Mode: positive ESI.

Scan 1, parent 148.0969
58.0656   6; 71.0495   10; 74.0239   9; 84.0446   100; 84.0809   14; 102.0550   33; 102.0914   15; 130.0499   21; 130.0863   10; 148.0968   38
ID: Composition C6H14NO3+; not identified further. RT = 0.4 min.
Assigned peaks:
- 58.0656 C3H8N+ loss of C3H6O3
- 71.0495 C4H7O+ loss of C2H7NO2
- 74.0239 C2H4NO2+ loss of C4H10O
- 84.0446 C4H6NO+ loss of C2H8O2
- 84.0809 C5H10N+ loss of CH2O2 + H2O
- 102.0550 C4H8NO2+ loss of C2H6O
- 102.0914 C5H12NO+ loss of CH2O2
- 130.0863 C6H12NO2+ loss of H2O
- 148.0968 C6H14NO3+ precursor

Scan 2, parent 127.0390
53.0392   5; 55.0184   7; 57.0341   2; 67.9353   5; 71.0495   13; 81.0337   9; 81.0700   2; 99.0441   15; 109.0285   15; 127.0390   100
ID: Composition C6H7O3+; not identified further. Likely class: Pyrans. RT = 0.1 min.
Assigned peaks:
- 53.0392 C4H5+ loss of C2H2O3
- 55.0184 C3H3O+ loss of C3H4O2
- 57.0341 C3H5O+ loss of C3H2O2
- 71.0495 C4H7O+ loss of C2O2
- 81.0337 C5H5O+ loss of CH2O2
- 99.0441 C5H7O2+ loss of CO
- 109.0285 C6H5O2+ loss of H2O
- 127.0390 C6H7O3+ precursor

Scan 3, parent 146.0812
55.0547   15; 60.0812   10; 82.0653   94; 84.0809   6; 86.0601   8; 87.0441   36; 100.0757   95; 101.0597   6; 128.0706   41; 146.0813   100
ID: C6H12NO3+; most likely C6H11NO3 as [M+H]+. No structure assigned. RT = 0.3 min.
Assigned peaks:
- 55.0547 C4H7+ loss of C2H5NO3
- 60.0812 C3H10N+ loss of C3H2O3
- 82.0653 C5H8N+ loss of CH2O2 + H2O
- 84.0809 C5H10N+ loss of CH2O3
- 86.0601 C4H8NO+ loss of C2H4O2
- 87.0441 C4H7O2+ loss of C2H5NO
- 100.0757 C5H10NO+ loss of CH2O2
- 101.0597 C5H9O2+ loss of CH3NO
- 128.0706 C6H10NO2+ loss of H2O
- 146.0813 C6H12NO3+ precursor

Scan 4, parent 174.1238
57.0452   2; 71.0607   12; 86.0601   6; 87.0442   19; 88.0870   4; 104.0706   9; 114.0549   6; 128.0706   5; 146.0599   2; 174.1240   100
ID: C7H16N3O2+; most likely C7H15N3O2 as [M+H]+. No structure assigned. RT = 0.4 min.
Assigned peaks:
- 57.0452 C2H5N2+ loss of C5H11NO2
- 71.0607 C3H7N2+ loss of C4H9NO2
- 86.0601 C4H8NO+ loss of C3H8N2O
- 87.0442 C4H7O2+ loss of C3H9N3
- 88.0870 C3H10N3+ loss of C4H6O2
- 104.0706 C4H10NO2+ loss of C3H6N2
- 114.0549 C5H8NO2+ loss of C2H8N2
- 128.0706 C6H10NO2+ loss of CH6N2
- 174.1240 C7H16N3O2+ precursor
Chance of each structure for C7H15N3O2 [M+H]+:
- 4-[[amino(dimethylamino)methylidene]amino]butanoic acid, CN(C)C(N)=NCCCC(=O)O: 0.13
- other: 0.87

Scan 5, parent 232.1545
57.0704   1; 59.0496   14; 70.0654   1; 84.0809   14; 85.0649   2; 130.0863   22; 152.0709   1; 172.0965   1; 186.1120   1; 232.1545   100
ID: Composition C11H22NO4+; not identified further. RT = 0.4 min.
Assigned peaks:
- 57.0704 C4H9+ loss of C7H13NO4
- 59.0496 C3H7O+ loss of C8H15NO3
- 84.0809 C5H10N+ loss of C6H12O4
- 85.0649 C5H9O+ loss of C6H13NO3
- 130.0863 C6H12NO2+ loss of C5H10O2
- 232.1545 C11H22NO4+ precursor

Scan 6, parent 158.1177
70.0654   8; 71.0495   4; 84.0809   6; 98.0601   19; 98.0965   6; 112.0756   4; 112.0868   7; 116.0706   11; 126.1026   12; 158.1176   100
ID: Composition C8H16NO2+; not identified further. RT = 0.4 min.
Assigned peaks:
- 70.0654 C4H8N+ loss of C4H8O2
- 71.0495 C4H7O+ loss of C4H9NO
- 84.0809 C5H10N+ loss of C3H6O2
- 98.0601 C5H8NO+ loss of C3H8O
- 98.0965 C6H12N+ loss of C2H4O2
- 112.0756 C6H10NO+ loss of C2H6O
- 116.0706 C5H10NO2+ loss of C3H6
- 158.1176 C8H16NO2+ precursor

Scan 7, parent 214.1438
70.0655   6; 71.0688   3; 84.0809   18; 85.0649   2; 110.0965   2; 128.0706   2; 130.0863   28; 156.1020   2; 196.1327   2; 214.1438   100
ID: Composition C11H20NO3+; not identified further. RT = 0.4 min.
Assigned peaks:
- 70.0655 C4H8N+ loss of C7H12O3
- 84.0809 C5H10N+ loss of C6H10O3
- 85.0649 C5H9O+ loss of C6H11NO2
- 110.0965 C7H12N+ loss of C4H8O3
- 128.0706 C6H10NO2+ loss of C5H10O
- 130.0863 C6H12NO2+ loss of C5H8O
- 156.1020 C8H14NO2+ loss of C3H6O
- 196.1327 C11H18NO2+ loss of H2O
- 214.1438 C11H20NO3+ precursor

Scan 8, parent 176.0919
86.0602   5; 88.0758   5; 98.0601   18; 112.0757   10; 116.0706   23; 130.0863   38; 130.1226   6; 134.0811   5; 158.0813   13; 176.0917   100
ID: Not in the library, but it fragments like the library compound (CC(O)CNC(CC(=O)O)C(=O)O) offset by -15.9949 = -O. (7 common, 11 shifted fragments) So [M+H]+ of C7H13NO4. The link is tentative. RT = 0.4 min.
Assigned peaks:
- 86.0602 C4H8NO+ loss of C3H6O3
- 98.0601 C5H8NO+ loss of C2H6O3
- 112.0757 C6H10NO+ loss of CH2O2 + H2O
- 116.0706 C5H10NO2+ loss of C2H4O2
- 130.0863 C6H12NO2+ loss of CH2O2
- 158.0813 C7H12NO3+ loss of H2O
- 176.0917 C7H14NO4+ precursor

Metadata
Source given for the study: environmental samples
Mass spectrometer: Q Exactive
Run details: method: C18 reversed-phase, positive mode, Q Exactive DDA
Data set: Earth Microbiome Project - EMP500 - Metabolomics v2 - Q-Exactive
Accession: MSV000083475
